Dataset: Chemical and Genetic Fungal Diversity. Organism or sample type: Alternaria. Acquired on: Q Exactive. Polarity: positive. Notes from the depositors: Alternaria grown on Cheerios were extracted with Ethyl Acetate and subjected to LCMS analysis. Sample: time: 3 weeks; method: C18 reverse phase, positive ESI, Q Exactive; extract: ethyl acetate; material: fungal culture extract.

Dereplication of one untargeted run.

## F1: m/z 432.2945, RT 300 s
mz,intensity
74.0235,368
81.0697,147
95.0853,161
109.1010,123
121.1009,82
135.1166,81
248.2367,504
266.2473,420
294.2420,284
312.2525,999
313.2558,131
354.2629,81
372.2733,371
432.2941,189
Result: Ion C22H42NO7+, likely [M+H]+ of C22H41NO7; structure open. (p = 0.99).
Peak assignments: 74.0235 = C2H4NO2+; 81.0697 = C6H9+; 95.0853 = C7H11+; 109.1010 = C8H13+; 135.1166 = C10H15+; 248.2367 = C17H30N+; 266.2473 = C17H32NO+; 294.2420 = C18H32NO2+; 312.2525 = C18H34NO3+; 354.2629 = C20H36NO4+ loss of C2H6O3; 372.2733 = C20H38NO5+ loss of C2H4O2; 432.2941 = precursor

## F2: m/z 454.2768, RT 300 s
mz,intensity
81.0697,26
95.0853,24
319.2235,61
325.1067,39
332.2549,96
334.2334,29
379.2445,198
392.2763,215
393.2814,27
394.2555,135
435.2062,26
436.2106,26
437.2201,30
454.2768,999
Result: Ion C22H41NNaO7+, likely [M+Na]+ of C22H41NO7; structure open. (p = 0.96).
Peak assignments: 81.0697 = C6H9+; 95.0853 = C7H11+; 319.2235 = C18H32NaO3+; 332.2549 = C19H35NNaO2+; 334.2334 = C18H33NNaO3+; 379.2445 = C20H36NaO5+ loss of C2H5NO2; 392.2763 = C21H39NNaO4+ loss of CH2O3; 394.2555 = C20H37NNaO5+ loss of C2H4O2; 454.2768 = precursor
Structure candidates for C22H41NO7 [M+Na]+, most likely first: Sphingofungin C, CCCCCCC(O)CCCCCCC=CC(OC(C)=O)C(O)C(O)C(N)C(=O)O: 7%; 4-acetyloxy-2-amino-3,5,14-trihydroxyicos-6-enoic acid, CCCCCCC(O)CCCCCCC=CC(O)C(OC(C)=O)C(O)C(N)C(=O)O: 4%; not listed: 89%

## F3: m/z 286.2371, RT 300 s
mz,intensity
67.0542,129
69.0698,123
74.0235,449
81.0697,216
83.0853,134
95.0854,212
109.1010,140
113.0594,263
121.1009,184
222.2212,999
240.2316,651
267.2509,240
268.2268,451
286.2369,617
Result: Ion formula C16H32NO3+; adduct and structure open. (p = 1.00).
Peak assignments: 67.0542 = C5H7+; 69.0698 = C5H9+; 74.0235 = C2H4NO2+; 81.0697 = C6H9+; 83.0853 = C6H11+; 95.0854 = C7H11+; 109.1010 = C8H13+; 113.0594 = C6H9O2+; 222.2212 = C15H28N+ loss of CH2O2 + H2O; 240.2316 = C15H30NO+ loss of CH2O2; 268.2268 = C16H30NO2+ loss of H2O; 286.2369 = precursor

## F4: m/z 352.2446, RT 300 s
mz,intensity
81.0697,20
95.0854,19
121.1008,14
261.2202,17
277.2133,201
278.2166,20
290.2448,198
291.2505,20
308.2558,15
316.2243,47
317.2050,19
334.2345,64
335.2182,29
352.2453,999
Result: Ion C18H35NNaO4+, likely [M+Na]+ of C18H35NO4; structure open. (p = 0.96).
Peak assignments: 81.0697 = C6H9+; 95.0854 = C7H11+; 261.2202 = C18H29O+ loss of H6NNaO3; 277.2133 = C16H30NaO2+ loss of C2H5NO2; 290.2448 = C17H33NNaO+ loss of CH2O3; 308.2558 = C17H35NNaO2+ loss of CO2; 334.2345 = C18H33NNaO3+ loss of H2O; 335.2182 = C18H32NaO4+ loss of NH3; 352.2453 = precursor

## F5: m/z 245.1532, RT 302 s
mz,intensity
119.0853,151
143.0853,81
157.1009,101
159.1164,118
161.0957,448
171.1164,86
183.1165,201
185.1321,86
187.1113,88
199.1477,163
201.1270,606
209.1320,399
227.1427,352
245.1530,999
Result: Formula only (level 4): ion C16H21O2+; adduct uncertain.
Peak assignments: 119.0853 = C9H11+; 143.0853 = C11H11+; 157.1009 = C12H13+ loss of C4H8O2; 159.1164 = C12H15+ loss of C4H6O2; 161.0957 = C11H13O+ loss of C5H8O; 171.1164 = C13H15+ loss of C3H6O2; 183.1165 = C14H15+ loss of C2H6O2; 185.1321 = C14H17+ loss of C2H4O2; 187.1113 = C13H15O+ loss of C3H6O; 199.1477 = C15H19+ loss of CH2O2; 201.1270 = C14H17O+ loss of C2H4O; 209.1320 = C16H17+ loss of 2 H2O; 227.1427 = C16H19O+ loss of H2O; 245.1530 = precursor

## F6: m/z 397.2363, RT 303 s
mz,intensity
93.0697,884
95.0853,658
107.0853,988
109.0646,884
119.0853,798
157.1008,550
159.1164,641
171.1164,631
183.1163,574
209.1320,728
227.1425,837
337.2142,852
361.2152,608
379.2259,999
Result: Ion formula C25H33O4+; adduct and structure open. (p = 1.00).
Peak assignments: 93.0697 = C7H9+; 95.0853 = C7H11+; 107.0853 = C8H11+; 109.0646 = C7H9O+; 119.0853 = C9H11+; 157.1008 = C12H13+; 159.1164 = C12H15+; 171.1164 = C13H15+; 183.1163 = C14H15+; 209.1320 = C16H17+; 227.1425 = C16H19O+; 361.2152 = C25H29O2+ loss of 2 H2O; 379.2259 = C25H31O3+ loss of H2O

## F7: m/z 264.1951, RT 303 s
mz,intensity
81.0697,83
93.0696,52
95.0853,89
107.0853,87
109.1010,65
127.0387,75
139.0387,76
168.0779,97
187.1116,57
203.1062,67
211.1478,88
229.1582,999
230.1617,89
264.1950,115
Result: Ion C16H26NO2+, likely [M+NH4]+ of C16H22O2; structure open. (p = 0.95).
Peak assignments: 81.0697 = C6H9+; 93.0696 = C7H9+; 95.0853 = C7H11+; 107.0853 = C8H11+; 109.1010 = C8H13+; 187.1116 = C13H15O+ loss of C3H11NO; 211.1478 = C16H19+ loss of 2 H2O + NH3; 229.1582 = C16H21O+ loss of H2O + NH3; 264.1950 = precursor

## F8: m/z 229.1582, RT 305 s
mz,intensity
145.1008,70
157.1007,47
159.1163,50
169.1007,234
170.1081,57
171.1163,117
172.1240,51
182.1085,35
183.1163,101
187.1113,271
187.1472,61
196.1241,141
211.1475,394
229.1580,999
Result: Ion formula C16H21O+; adduct and structure open. (p = 1.00) May be an in-source fragment of F7.
Peak assignments: 145.1008 = C11H13+ loss of C5H8O; 157.1007 = C12H13+ loss of C4H8O; 159.1163 = C12H15+ loss of C4H6O; 169.1007 = C13H13+ loss of C3H8O; 170.1081 = C13H14+•; 171.1163 = C13H15+ loss of C3H6O; 172.1240 = C13H16+•; 183.1163 = C14H15+ loss of C2H6O; 187.1113 = C13H15O+ loss of C3H6; 187.1472 = C14H19+ loss of C2H2O; 196.1241 = C15H16+•; 211.1475 = C16H19+ loss of H2O; 229.1580 = precursor

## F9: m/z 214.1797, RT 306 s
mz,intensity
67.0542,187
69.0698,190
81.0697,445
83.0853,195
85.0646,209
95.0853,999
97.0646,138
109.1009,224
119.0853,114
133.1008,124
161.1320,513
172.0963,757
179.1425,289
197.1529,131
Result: Ion formula C12H24NO2+; adduct and structure open. (p = 0.99).
Peak assignments: 67.0542 = C5H7+; 69.0698 = C5H9+; 81.0697 = C6H9+; 83.0853 = C6H11+; 85.0646 = C5H9O+; 95.0853 = C7H11+; 97.0646 = C6H9O+; 109.1009 = C8H13+; 119.0853 = C9H11+ loss of C3H13NO2; 133.1008 = C10H13+ loss of C2H11NO2; 161.1320 = C12H17+ loss of 2 H2O + NH3; 179.1425 = C12H19O+ loss of H2O + NH3; 197.1529 = C12H21O2+ loss of NH3

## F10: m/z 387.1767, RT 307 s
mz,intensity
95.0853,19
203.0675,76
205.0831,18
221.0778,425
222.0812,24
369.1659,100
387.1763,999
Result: Ion C20H28NaO6+, likely [M+Na]+ of C20H28O6; structure open. (p = 0.94).
Peak assignments: 95.0853 = C7H11+; 203.0675 = C10H12NaO3+; 205.0831 = C10H14NaO3+; 221.0778 = C10H14NaO4+; 369.1659 = C20H26NaO5+ loss of H2O; 387.1763 = precursor

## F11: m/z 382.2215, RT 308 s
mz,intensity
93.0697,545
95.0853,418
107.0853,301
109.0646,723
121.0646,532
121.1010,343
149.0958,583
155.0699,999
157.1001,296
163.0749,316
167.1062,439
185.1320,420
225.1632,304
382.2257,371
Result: Ion formula C20H32NO6+; adduct and structure open. (p = 0.91).
Peak assignments: 93.0697 = C7H9+; 95.0853 = C7H11+; 107.0853 = C8H11+; 109.0646 = C7H9O+; 121.0646 = C8H9O+; 149.0958 = C10H13O+; 155.0699 = C8H11O3+; 157.1001 = C12H13+; 163.0749 = C10H11O2+; 167.1062 = C10H15O2+; 185.1320 = C14H17+; 225.1632 = C17H21+; 382.2257 = precursor

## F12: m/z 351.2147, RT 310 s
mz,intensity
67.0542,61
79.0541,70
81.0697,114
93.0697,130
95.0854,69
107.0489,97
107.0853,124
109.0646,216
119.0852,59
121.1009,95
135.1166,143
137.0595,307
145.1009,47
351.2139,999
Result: Ion formula C20H31O5+; adduct and structure open. (p = 1.00).
Peak assignments: 67.0542 = C5H7+; 79.0541 = C6H7+; 81.0697 = C6H9+; 93.0697 = C7H9+; 95.0854 = C7H11+; 107.0489 = C7H7O+; 107.0853 = C8H11+; 109.0646 = C7H9O+; 119.0852 = C9H11+; 135.1166 = C10H15+; 137.0595 = C8H9O2+; 145.1009 = C11H13+; 351.2139 = precursor
